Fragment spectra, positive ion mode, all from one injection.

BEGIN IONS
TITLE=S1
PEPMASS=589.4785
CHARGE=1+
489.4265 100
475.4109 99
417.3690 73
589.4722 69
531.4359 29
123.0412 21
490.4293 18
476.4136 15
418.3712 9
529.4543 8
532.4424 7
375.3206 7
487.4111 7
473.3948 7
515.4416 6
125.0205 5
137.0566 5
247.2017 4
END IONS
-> Unassigned. Retention time: 679 s.

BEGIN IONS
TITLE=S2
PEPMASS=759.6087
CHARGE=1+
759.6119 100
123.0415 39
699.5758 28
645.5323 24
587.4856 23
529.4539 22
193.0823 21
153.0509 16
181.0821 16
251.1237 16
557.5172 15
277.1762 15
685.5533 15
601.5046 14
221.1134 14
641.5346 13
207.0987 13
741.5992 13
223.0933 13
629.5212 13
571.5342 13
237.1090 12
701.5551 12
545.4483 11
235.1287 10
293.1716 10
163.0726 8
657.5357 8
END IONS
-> No annotation. Retention time: 727 s.

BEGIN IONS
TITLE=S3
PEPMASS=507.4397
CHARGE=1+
109.1006 100 C8H13+
123.1162 82 C9H15+
489.4247 77
151.1475 64 C11H19+
137.1320 58 C10H17+
95.0849 54 C7H11+
177.1628 50 C13H21+
135.1162 44 C10H15+
97.1005 43 C7H13+
83.0851 42 C6H11+
111.1162 40 C8H15+
447.4167 38 C30H55O2+ (C2H4O2 lost)
121.1005 38 C9H13+
149.1319 35 C11H17+
163.1478 33 C12H19+
69.0703 27 C5H9+
81.0694 24 C6H9+
191.1788 23 C14H23+
471.4181 23 C32H55O2+ (2 H2O lost)
161.1319 22 C12H17+
165.1630 21 C12H21+
137.0951 20 C9H13O+
107.0854 19 C8H11+
123.0802 18
507.4413 18 precursor
205.1951 17 C15H25+
125.0959 16 C8H13O+
177.1270 16 C12H17O+
END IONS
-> Ion formula C32H59O4+; adduct and structure open. Confidence 0.99. Retention time: 666 s.

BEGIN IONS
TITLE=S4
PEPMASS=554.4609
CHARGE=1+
89.0592 100
133.0854 92
177.1116 22
85.1007 19 C6H13+
71.0851 19 C5H11+
107.0697 8 C4H11O3+
57.0701 8 C4H9+
97.1007 6 C7H13+
117.0905 5 C6H13O2+
87.0435 5 C4H7O2+
83.0852 5 C6H11+
111.1165 4 C8H15+
327.1999 4 C14H31O8+
END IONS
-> Level 3: related to the [M+NH4]+ ion of Polidocanol, CCCCCCCCCCCCOCCOCCOCCOCCOCCOCCOCCOCCOCCO, with -CH2O2 (-46.0055 Da). That gives C29H60O8 ([M+NH4]+). The scaffold is a hypothesis. Retention time: 655 s.

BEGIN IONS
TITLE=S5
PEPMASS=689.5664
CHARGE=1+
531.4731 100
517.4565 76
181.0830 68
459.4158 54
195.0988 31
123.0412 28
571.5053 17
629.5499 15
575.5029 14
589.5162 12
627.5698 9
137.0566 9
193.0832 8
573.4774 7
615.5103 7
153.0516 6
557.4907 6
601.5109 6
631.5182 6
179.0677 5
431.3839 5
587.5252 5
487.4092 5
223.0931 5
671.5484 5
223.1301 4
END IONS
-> Unassigned. Retention time: 715 s.

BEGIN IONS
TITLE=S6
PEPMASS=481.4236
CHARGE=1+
109.1007 100 C8H13+
151.1477 57 C11H19+
123.1164 49 C9H15+
137.1321 33 C10H17+
95.0850 30 C7H11+
97.1007 20 C7H13+
111.1163 19 C8H15+
83.0851 18 C6H11+
165.1633 14 C12H21+
69.0695 13 C5H9+
127.1113 11 C8H15O+
125.1319 10 C9H17+
81.0695 10 C6H9+
191.1789 9 C14H23+
193.1948 9 C14H25+
149.1321 8 C11H17+
179.1789 8 C13H23+
177.1636 7 C13H21+
143.1064 6 C8H15O2+
445.4026 6 C30H53O2+ (2 H2O lost)
135.1166 6 C10H15+
163.1474 5 C12H19+
71.0851 5 C5H11+
171.1007 5 C9H15O3+
85.1007 5 C6H13+
121.1009 5 C9H13+
233.2258 5 C17H29+
137.0956 4 C9H13O+
END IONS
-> Ion formula C30H57O4+; adduct and structure open. Confidence 0.99. Retention time: 661 s.

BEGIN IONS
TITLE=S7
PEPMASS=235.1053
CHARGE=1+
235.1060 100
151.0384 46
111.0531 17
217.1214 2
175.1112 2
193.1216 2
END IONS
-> Not annotated. Retention time: 872 s.

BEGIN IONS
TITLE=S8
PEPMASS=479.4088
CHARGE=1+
109.1007 100 C8H13+
123.1165 91 C9H15+
95.0851 62 C7H11+
137.1320 57 C10H17+
419.3873 53 C28H51O2+ (C2H4O2 lost)
151.1478 45 C11H19+
111.1164 44 C8H15+
121.1007 39 C9H13+
149.1319 38 C11H17+
461.3947 35 C30H53O3+ (H2O lost)
97.1006 35 C7H13+
83.0851 34 C6H11+
137.0957 34 C9H13O+
123.0800 32
69.0695 30 C5H9+
163.1477 29 C12H19+
177.1631 29 C13H21+
191.1790 26 C14H23+
135.1163 25 C10H15+
111.0798 24 C7H11O+
155.1064 23 C9H15O2+
165.1273 23 C11H17O+
125.0959 23 C8H13O+
443.3900 20 C30H51O2+ (2 H2O lost)
125.1318 20 C9H17+
81.0694 20 C6H9+
235.2055 17 C16H27O+
389.3398 16 C26H45O2+ (C4H10O2 lost)
END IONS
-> C30H55O4+; most likely C30H54O4 as [M+H]+. No structure assigned. Confidence 0.85. Retention time: 652 s.

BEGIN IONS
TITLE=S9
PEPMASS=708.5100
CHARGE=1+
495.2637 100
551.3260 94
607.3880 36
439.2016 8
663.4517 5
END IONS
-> No confident match or formula. Retention time: 664 s.

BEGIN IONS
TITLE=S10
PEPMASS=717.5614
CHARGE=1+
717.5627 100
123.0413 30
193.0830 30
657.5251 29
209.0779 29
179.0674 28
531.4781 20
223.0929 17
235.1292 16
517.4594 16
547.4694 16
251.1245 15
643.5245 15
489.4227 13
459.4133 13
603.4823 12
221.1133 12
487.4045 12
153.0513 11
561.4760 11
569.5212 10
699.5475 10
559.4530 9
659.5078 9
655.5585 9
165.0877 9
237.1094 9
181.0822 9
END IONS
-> Unknown. Retention time: 700 s.

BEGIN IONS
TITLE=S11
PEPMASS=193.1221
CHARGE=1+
193.1214 100 precursor
175.1115 20 C12H15O+ (H2O lost)
151.1109 18 C10H15O+ (C2H2O lost)
151.0742 12 C9H11O2+ (C3H6 lost)
133.1001 11 C10H13+ (C2H4O2 lost)
147.1157 11 C11H15+ (CH2O2 lost)
147.0790 11 C10H11O+ (C2H6O lost)
165.0898 10 C10H13O2+ (C2H4 lost)
137.0584 9 C8H9O2+ (C4H8 lost)
149.0222 9
123.0797 8
119.0840 8 C9H11+ (C3H6O2 lost)
175.0371 8
175.0738 8
165.0537 8
147.0428 6
165.1259 5 C11H17O+ (CO lost)
120.8642 4
133.0636 4 C9H9O+ (C3H8O lost)
109.0637 4 C7H9O+ (C5H8O lost)
123.1150 4
95.0403 4
125.8802 4
135.0420 4
57.9884 3
51.0240 3 C4H3+
END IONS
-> Ion formula C12H17O2+; adduct and structure open. Confidence 1.00. Retention time: 950 s.

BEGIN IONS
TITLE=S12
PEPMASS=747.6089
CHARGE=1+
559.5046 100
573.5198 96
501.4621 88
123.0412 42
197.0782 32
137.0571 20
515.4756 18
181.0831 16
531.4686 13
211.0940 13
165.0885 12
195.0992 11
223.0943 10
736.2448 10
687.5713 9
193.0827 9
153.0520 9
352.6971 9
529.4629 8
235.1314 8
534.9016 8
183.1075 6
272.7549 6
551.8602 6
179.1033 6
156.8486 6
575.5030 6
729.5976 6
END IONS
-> No confident match or formula. Retention time: 750 s.

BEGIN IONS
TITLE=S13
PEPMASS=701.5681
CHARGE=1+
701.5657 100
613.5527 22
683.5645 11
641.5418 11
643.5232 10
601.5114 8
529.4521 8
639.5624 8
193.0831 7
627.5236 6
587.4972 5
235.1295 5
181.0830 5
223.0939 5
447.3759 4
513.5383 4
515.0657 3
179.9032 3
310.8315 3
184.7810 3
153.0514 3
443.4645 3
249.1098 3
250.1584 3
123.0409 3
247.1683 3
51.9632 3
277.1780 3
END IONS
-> No confident match or formula. Retention time: 731 s.

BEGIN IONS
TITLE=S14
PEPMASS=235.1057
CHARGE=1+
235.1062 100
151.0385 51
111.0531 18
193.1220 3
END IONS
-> Not annotated. Retention time: 862 s.

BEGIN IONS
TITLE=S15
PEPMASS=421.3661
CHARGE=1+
109.1007 100 C8H13+
123.1164 70 C9H15+
151.1476 66 C11H19+
421.3676 55 precursor
137.1319 41 C10H17+
95.0850 36 C7H11+
403.3559 36 C27H47O2+ (H2O lost)
111.1163 35 C8H15+
97.1007 32 C7H13+
191.1789 31 C14H23+
149.1321 30 C11H17+
69.0695 29 C5H9+
83.0850 27 C6H11+
135.1164 26 C10H15+
137.0956 24 C9H13O+
121.1008 23 C9H13+
163.1478 20 C12H19+
165.1631 19 C12H21+
177.1636 18 C13H21+
385.3455 16 C27H45O+ (2 H2O lost)
125.0957 16 C8H13O+
127.1114 16 C8H15O+
111.0435 15 C6H7O2+
179.1426 15 C12H19O+
113.0595 14 C6H9O2+
125.1320 13 C9H17+
151.1114 13 C10H15O+
123.0799 13
END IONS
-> Ion formula C27H49O3+; adduct and structure open. Confidence 0.95. Retention time: 653 s.

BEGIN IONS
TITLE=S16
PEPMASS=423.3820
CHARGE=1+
405.3714 100 C27H49O2+ (H2O lost)
109.1007 78 C8H13+
151.1476 65 C11H19+
123.1163 54 C9H15+
137.1320 35 C10H17+
95.0850 33 C7H11+
111.1163 30 C8H15+
97.1007 28 C7H13+
163.1475 24 C12H19+
387.3609 22 C27H47O+ (2 H2O lost)
149.1320 22 C11H17+
83.0851 21 C6H11+
191.1788 20 C14H23+
69.0695 19 C5H9+
111.0799 18 C7H11O+
165.1633 17 C12H21+
139.1113 16 C9H15O+
177.1631 15 C13H21+
137.0956 15 C9H13O+
125.1319 14 C9H17+
121.1007 14 C9H13+
135.1163 13 C10H15+
205.1941 12 C15H25+
127.1113 11 C8H15O+
81.0694 11 C6H9+
233.2255 11 C17H29+
167.1428 7 C11H19O+
193.1943 7 C14H25+
END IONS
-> Ion formula C27H51O3+; adduct and structure open. Confidence 0.93. Retention time: 660 s.

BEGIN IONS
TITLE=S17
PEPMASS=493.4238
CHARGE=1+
109.1008 100 C8H13+
123.1165 86 C9H15+
89.0592 58
457.4045 42 C31H53O2+ (2 H2O lost)
95.0852 41 C7H11+
151.1480 40 C11H19+
137.1318 40 C10H17+
111.1166 38 C8H15+
121.1009 36 C9H13+
83.0851 36 C6H11+
123.0801 35
97.1006 35 C7H13+
69.0696 31 C5H9+
149.1323 31 C11H17+
137.0956 28 C9H13O+
163.1481 28 C12H19+
133.0858 28
135.1167 26 C10H15+
177.1629 22 C13H21+
191.1790 20 C14H23+
139.1116 19 C9H15O+
71.0857 18 C5H11+
155.1062 17 C9H15O2+
111.0799 17 C7H11O+
165.1633 16 C12H21+
125.1321 16 C9H17+
107.0852 16 C8H11+
153.1274 16 C10H17O+
END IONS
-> Ion formula C31H57O4+; adduct and structure open. Confidence 0.99. Retention time: 654 s.

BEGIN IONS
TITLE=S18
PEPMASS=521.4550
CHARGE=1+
109.1007 100 C8H13+
123.1165 79 C9H15+
151.1478 49 C11H19+
137.1322 37 C10H17+
95.0852 36 C7H11+
149.1320 32 C11H17+
111.1164 31 C8H15+
97.1008 31 C7H13+
83.0851 30 C6H11+
503.4482 29
191.1789 28 C14H23+
69.0696 28 C5H9+
125.0957 25 C8H13O+
121.1007 23 C9H13+
123.0802 21
107.0852 19 C8H11+
195.1383 19 C12H19O2+
137.0961 18 C9H13O+
135.1163 18 C10H15+
163.1484 17 C12H19+
177.1630 16 C13H21+
125.1320 15 C9H17+
193.0825 14
127.1113 13 C8H15O+
205.1943 12 C15H25+
85.0645 12 C5H9O+
167.1422 12 C11H19O+
165.1631 10 C12H21+
END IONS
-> Tentative composition C33H61O4+. Confidence 0.82. Retention time: 661 s.

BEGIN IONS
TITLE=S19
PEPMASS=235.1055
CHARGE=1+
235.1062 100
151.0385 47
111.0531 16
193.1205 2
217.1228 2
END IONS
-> No annotation. Retention time: 884 s.

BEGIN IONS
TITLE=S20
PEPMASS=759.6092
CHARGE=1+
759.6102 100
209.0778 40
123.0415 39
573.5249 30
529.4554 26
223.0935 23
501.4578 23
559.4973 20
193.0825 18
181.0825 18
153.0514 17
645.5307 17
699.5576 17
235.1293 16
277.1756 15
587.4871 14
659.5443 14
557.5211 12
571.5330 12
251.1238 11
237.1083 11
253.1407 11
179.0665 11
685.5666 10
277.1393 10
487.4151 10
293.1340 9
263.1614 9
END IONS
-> Not annotated. Retention time: 729 s.

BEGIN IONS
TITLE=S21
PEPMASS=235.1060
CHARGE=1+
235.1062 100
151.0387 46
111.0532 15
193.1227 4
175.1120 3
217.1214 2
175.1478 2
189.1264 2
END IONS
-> No confident match or formula. Retention time: 912 s.

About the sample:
Mass spectrometer: LTQ Orbitrap Elite
Study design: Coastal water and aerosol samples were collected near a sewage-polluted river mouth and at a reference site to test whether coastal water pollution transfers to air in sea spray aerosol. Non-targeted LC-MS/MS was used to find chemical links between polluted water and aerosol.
This injection: material: sea spray aerosol on filter; run type: standard
Title: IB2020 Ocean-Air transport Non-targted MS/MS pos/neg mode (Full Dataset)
